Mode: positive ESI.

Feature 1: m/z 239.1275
53.0425, int 37; 59.0511, int 147; 105.0339, int 198 <C7H5O+ loss of C6H14O3>; 123.0438, int 35; 123.0814, int 37; 163.0751, int 999 <C10H11O2+ loss of C3H8O2>; 225.1449, int 56; 239.1300, int 127 <precursor>
ID: C13H19O4+; most likely C13H18O4 as [M+H]+. No structure assigned. Likely class: Benzene and substituted derivatives. tR 0.5 min.
Possible structures for C13H18O4 [M+H]+ (probability): 17% 1-(2-hydroxypropoxy)propan-2-yl benzoate, CC(O)COCC(C)OC(=O)c1ccccc1 | 5% 1-(1-hydroxypropan-2-yloxy)propan-2-yl benzoate, CC(CO)OCC(C)OC(=O)c1ccccc1 | 3% 2-(2-hydroxypropoxy)propyl benzoate, CC(O)COC(C)COC(=O)c1ccccc1 | 3% 3-(3-hydroxypropoxy)propyl benzoate, O=C(OCCCOCCCO)c1ccccc1 | 72% not listed

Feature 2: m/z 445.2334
59.0617, int 151; 107.0856, int 41 <C8H11+>; 115.0546, int 44 <C9H7+>; 117.0696, int 82 <C9H9+>; 119.0859, int 999 <C9H11+>; 129.0544, int 53 <C6H9O3+>; 133.0653, int 68 <C9H9O+>; 135.0806, int 771 <C9H11O+>; 145.0996, int 32; 147.0660, int 42 <C6H11O4+>; 281.1424, int 74; 415.2136, int 259; 445.2310, int 166 <precursor>
ID: The ion is C24H33N2O6+. Another ion of the same compound would help confirm this. tR 0.6 min.

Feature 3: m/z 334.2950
230.2477, int 134 <C14H32NO+ loss of C4H8O3>; 242.2482, int 330 <C15H32NO+ loss of C3H8O3>; 290.2700, int 999 <C16H36NO3+ loss of C2H4O>; 334.2955, int 236 <precursor>
ID: The ion is C18H40NO4+. Likely class: Organonitrogen compounds. tR 0.8 min.
Possible structures for C18H40NO4 [M]+ (probability): 10% CCCCCCCCCCCC[N+](CCO)(CCO)CC(O)O (in silico) | 90% not listed

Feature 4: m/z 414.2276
119.0858, int 999 <C9H11+>; 129.0546, int 54 <C6H9O3+>; 133.0645, int 377 <C9H9O+>; 135.0803, int 231 <C9H11O+>; 159.1166, int 40 <C12H15+>; 207.1026, int 33; 217.1236, int 36; 247.1320, int 51 <C15H19O3+ loss of C9H13NO2>; 251.1276, int 362 <C14H19O4+ loss of C10H13NO>; 263.1277, int 355 <C15H19O4+ loss of C9H13NO>; 365.1350, int 113; 381.1112, int 85; 385.1984, int 123; 397.2011, int 801 <C24H29O5+ loss of NH3>; 402.2209, int 41; 414.2258, int 324 <precursor>
ID: The ion is C24H32NO5+. tR 0.9 min.

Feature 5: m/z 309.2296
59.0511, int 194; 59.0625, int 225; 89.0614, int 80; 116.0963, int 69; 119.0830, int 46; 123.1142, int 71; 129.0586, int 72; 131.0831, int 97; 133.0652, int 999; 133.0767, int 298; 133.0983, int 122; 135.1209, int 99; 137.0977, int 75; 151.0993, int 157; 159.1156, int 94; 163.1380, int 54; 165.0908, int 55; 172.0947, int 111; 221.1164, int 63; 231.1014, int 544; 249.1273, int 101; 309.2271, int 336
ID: No confident match or formula. tR 1.1 min.

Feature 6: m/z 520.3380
159.0220, int 32; 159.0644, int 88 <C7H11O4+>; 184.0719, int 309; 215.0821, int 60; 367.2685, int 40; 371.1994, int 999; 381.3051, int 137; 384.2353, int 42; 384.3377, int 106; 421.3587, int 53; 427.2184, int 43; 427.2989, int 31; 441.3133, int 39; 444.3444, int 66; 503.2230, int 40; 503.2596, int 43; 518.2217, int 40; 518.2747, int 84; 518.3635, int 116; 520.3376, int 591 <precursor>
ID: lysophosphatidylcholine; LPC 18:2; C26H50NO7P; [M+H]+. tR 1.3 min.

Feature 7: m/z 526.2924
184.0730, int 51 <C5H15NO4P+>; 371.1994, int 145 <C19H32O5P+ loss of C8H13NO2>; 385.2744, int 999 <C25H37O3+ loss of C2H8NO4P>; 508.2836, int 56 <C27H43NO6P+ loss of H2O>; 520.3382, int 135; 526.2946, int 932 <precursor>
ID: The ion is C27H45NO7P+. Likely class: Glycerophospholipids. tR 1.3 min.

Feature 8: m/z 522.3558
124.9996, int 37; 184.0723, int 996 <C9H12O4+•>; 281.1405, int 72; 415.2110, int 626; 431.1754, int 73; 432.2359, int 117; 489.2119, int 39; 489.2390, int 59; 489.2916, int 50; 504.3442, int 50 <C26H51NO6P+ loss of H2O>; 522.3527, int 999 <precursor>
ID: The ion is C26H53NO7P+. tR 1.5 min.

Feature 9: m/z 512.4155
89.0606, int 52 <C4H9O2+>; 133.0860, int 140 <C6H13O3+>; 177.1118, int 73 <C8H17O4+>; 221.1372, int 21; 229.0029, int 32; 239.1496, int 19; 283.1749, int 64 <C12H27O7+>; 327.2023, int 519 <C14H31O8+ loss of C12H27N>; 426.3573, int 28 <C25H48NO4+ loss of CH10O4>; 435.1693, int 71; 451.3622, int 23 <C24H51O7+ loss of C2H7NO>; 468.3902, int 106; 477.2172, int 33; 495.3904, int 120 <C26H55O8+ loss of NH3>; 512.4160, int 999 <precursor>
ID: C26H58NO8+; most likely C26H54O8 as [M+NH4]+. No structure assigned. Likely class: Organooxygen compounds. tR 1.6 min.
Possible structures for C26H54O8 [M+NH4]+ (probability): 18% Dodecylheptaglycol, CCCCCCCCCCCCOCCOCCOCCOCCOCCOCCOCCO | 7% CCCCCCCCCCC(C)OCCOCCOCCOCCOCCOCCOCCO (in silico) | 6% CCCCCCCC(CCCC)OCCOCCOCCOCCOCCOCCOCCO | 69% not listed

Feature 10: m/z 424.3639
89.0603, int 117; 133.0859, int 245; 177.1118, int 69; 195.1228, int 32; 239.1494, int 999 <C10H23O6+ loss of C12H27N>; 283.2639, int 97; 314.3419, int 248 <C20H44NO+ loss of C2H6O5>; 402.3589, int 108; 407.3372, int 468 <C22H47O6+ loss of NH3>; 424.3638, int 747 <precursor>
ID: The ion is C22H50NO6+. Likely class: Organooxygen compounds. tR 1.7 min.

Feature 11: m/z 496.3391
104.1067, int 51 <C5H14NO+>; 165.0307, int 92 <C5H10O4P+>; 183.0410, int 165 <C5H12O5P+>; 184.0729, int 251 <C5H15NO4P+>; 229.0009, int 298; 239.1479, int 65; 379.1142, int 62; 407.3438, int 108; 424.3549, int 42 <C22H51NO4P+ loss of C2O3>; 424.3728, int 104; 429.2226, int 31; 429.3197, int 687; 435.1715, int 559; 448.3315, int 33; 471.2758, int 114; 471.3495, int 47; 471.3932, int 51; 474.3117, int 37; 478.3294, int 45 <C24H49NO6P+ loss of H2O>; 491.2397, int 164; 491.3216, int 193; 496.3400, int 999 <precursor>
ID: [M+H]+ of LPC 16:0, C24H50NO7P (rule-based lipid annotation). tR 1.7 min.

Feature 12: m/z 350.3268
89.0605, int 138; 133.0860, int 69; 151.0962, int 999 <C6H15O4+ loss of C13H29N>; 301.1396, int 259; 301.2126, int 179; 313.2047, int 39; 317.1138, int 50; 317.1941, int 32; 333.2985, int 191 <C19H41O4+ loss of NH3>; 350.3262, int 135 <precursor>
ID: C19H44NO4+; most likely C19H40O4 as [M+NH4]+. No structure assigned. Likely class: Organooxygen compounds. tR 2.3 min.
Possible structures for C19H40O4 [M+NH4]+ (probability): 50% 2-[2-(2-tridecoxyethoxy)ethoxy]ethanol, CCCCCCCCCCCCCOCCOCCOCCO | 50% not listed

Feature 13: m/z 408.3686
89.0606, int 116; 133.0861, int 194; 149.0227, int 118; 151.0966, int 42 <C6H15O4+>; 161.0959, int 56; 175.1478, int 82 <C13H19+>; 177.1122, int 50; 195.1230, int 999 <C8H19O5+>; 285.2208, int 102; 391.2847, int 45; 391.3423, int 505 <C22H47O5+ loss of NH3>; 408.3682, int 338 <precursor>
ID: C22H50NO5+; most likely C22H46O5 as [M+NH4]+. No structure assigned. Likely class: Organooxygen compounds. tR 2.5 min.
Possible structures for C22H46O5 [M+NH4]+ (probability): 50% 2-[2-[2-(2-tetradecoxyethoxy)ethoxy]ethoxy]ethanol, CCCCCCCCCCCCCCOCCOCCOCCOCCO | 50% not listed

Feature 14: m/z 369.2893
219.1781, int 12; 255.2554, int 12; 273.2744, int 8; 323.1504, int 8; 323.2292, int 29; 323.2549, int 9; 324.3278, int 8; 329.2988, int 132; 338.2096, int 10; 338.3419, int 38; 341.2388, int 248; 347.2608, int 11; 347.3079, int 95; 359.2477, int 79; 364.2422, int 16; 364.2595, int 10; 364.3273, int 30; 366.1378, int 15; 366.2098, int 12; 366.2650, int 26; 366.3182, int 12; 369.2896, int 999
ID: No annotation. tR 3.2 min.

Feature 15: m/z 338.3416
57.0722, int 14; 59.0623, int 182; 60.0657, int 35; 60.0827, int 34; 69.0715, int 19; 83.0861, int 16 <C6H11+>; 101.0596, int 22; 121.1021, int 13 <C9H13+>; 128.1065, int 16 <C7H14NO+>; 135.1176, int 35 <C10H15+>; 142.1253, int 15; 149.0223, int 21; 149.1336, int 33; 151.0305, int 16; 163.1499, int 15; 195.1707, int 14; 256.2636, int 46 <C16H34NO+ loss of C6H10>; 281.1631, int 15; 298.3110, int 305 <C19H40NO+ loss of C3H4>; 303.3045, int 78 <C22H39+ loss of H2O + NH3>; 321.3156, int 120 <C22H41O+ loss of NH3>; 338.3414, int 999 <precursor>
ID: The ion is C22H44NO+. tR 3.3 min.

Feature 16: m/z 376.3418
57.0721, int 66; 71.0864, int 37; 95.0844, int 42; 123.1163, int 32; 133.0662, int 65; 137.1351, int 39; 267.2692, int 253 <C18H35O+ loss of C3H11NO3>; 285.2846, int 42; 298.3114, int 493 <C19H40NO+ loss of C2H6O3>; 299.3125, int 193; 320.2949, int 42; 337.2099, int 95; 341.0965, int 90; 341.3058, int 999 <C21H41O3+ loss of H2O + NH3>; 359.2056, int 97; 359.3177, int 519 <C21H43O4+ loss of NH3>; 359.3690, int 134; 376.3459, int 92 <precursor>
ID: The ion is C21H46NO4+. Likely class: Glycerolipids. tR 3.6 min.

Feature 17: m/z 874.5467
313.2756, int 51 <C19H37O3+>; 579.5373, int 70; 592.4514, int 155 <C35H63NO4P+>; 597.4900, int 999 <C39H65O4+>; 621.3140, int 30; 659.2695, int 75; 666.3674, int 62; 671.5073, int 352 <C38H71O9+>; 694.3958, int 124 <C33H61NO12P+ loss of C12H20O>; 856.5131, int 364 <C45H77O13P+•>; 857.5187, int 230 <C45H78O13P+ loss of NH3>
ID: Lipid: PI 36:5 (C45H77O13P, [M+NH4]+). tR 4.8 min.

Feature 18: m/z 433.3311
71.0872, int 48; 85.1016, int 37; 149.0234, int 999 <C8H5O3+>; 167.0328, int 71; 279.1601, int 52 <C16H23O4+ loss of C11H22>; 391.2857, int 180 <C24H39O4+ loss of C3H6>; 433.3311, int 113 <precursor>
ID: The ion is C27H45O4+. tR 5.1 min.

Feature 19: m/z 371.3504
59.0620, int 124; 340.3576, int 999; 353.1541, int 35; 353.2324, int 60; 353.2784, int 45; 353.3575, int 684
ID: No confident match or formula. tR 5.1 min.

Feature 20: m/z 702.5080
184.0735, int 824 <C5H15NO4P+>; 185.0757, int 89; 592.4524, int 256 <C35H63NO4P+ loss of C3H10O4>; 678.5090, int 999
ID: Level 3: PC 30:2 | C38H72NO8P | [M+H]+. tR 5.1 min.

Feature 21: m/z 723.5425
540.4755, int 154; 664.4689, int 236 <C36H68NNaO6P+ loss of C3H9N>; 723.5413, int 999 <precursor>
ID: C39H77N2NaO6P+; most likely C39H77N2O6P as [M+Na]+. No structure assigned. Likely class: Sphingolipids. tR 5.2 min.

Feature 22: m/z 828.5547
184.0727, int 186 <C5H15NO4P+>; 313.2735, int 23 <C19H37O3+>; 523.2585, int 10; 564.3428, int 11 <C31H51NO6P+>; 599.5037, int 249 <C39H67O4+>; 782.5149, int 27 <C46H73NO7P+ loss of C2H6O>; 782.5750, int 9; 784.5146, int 188; 828.5518, int 999 <precursor>
ID: PC 40:9, C48H78NO8P, [M+H]+; phosphatidylcholine by its class-specific fragments. tR 5.3 min.

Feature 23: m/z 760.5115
184.0738, int 83; 575.5037, int 442 <C37H67O4+ loss of C3H8NO6P>; 595.4736, int 366 <C39H63O4+ loss of CH12NO6P>; 699.4540, int 43; 704.5215, int 34; 711.4954, int 842; 718.5183, int 40; 736.5250, int 999; 758.5038, int 320; 760.5134, int 364 <precursor>
ID: Fragments are those of a phosphatidylserine. Mass fits PS 34:2, C40H74NO10P, as [M+H]+. tR 5.3 min.

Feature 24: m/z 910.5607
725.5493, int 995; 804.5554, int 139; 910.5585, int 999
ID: [M+H]+ of PS 46:11, C52H80NO10P (rule-based lipid annotation). Only the total of carbons and double bonds is known. tR 5.4 min.

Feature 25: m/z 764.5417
149.0230, int 747 <C8H5O3+>; 167.0354, int 69; 279.1589, int 137 <C16H23O4+>; 301.1433, int 64 <C18H21O4+>; 391.2858, int 309 <C24H39O4+>; 575.5029, int 999 <C37H67O4+ loss of C3H12NO6P>; 706.5333, int 49; 747.5256, int 114; 764.5423, int 220 <precursor>
ID: PG 34:2, C40H75O10P, [M+NH4]+; phosphatidylglycerol (or its isomer BMP) by its class-specific fragments. tR 5.4 min.

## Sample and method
Sample origin: Mus musculus
Run details: genotype: wild type; material: retinal tissue; time: 1 year old
Study: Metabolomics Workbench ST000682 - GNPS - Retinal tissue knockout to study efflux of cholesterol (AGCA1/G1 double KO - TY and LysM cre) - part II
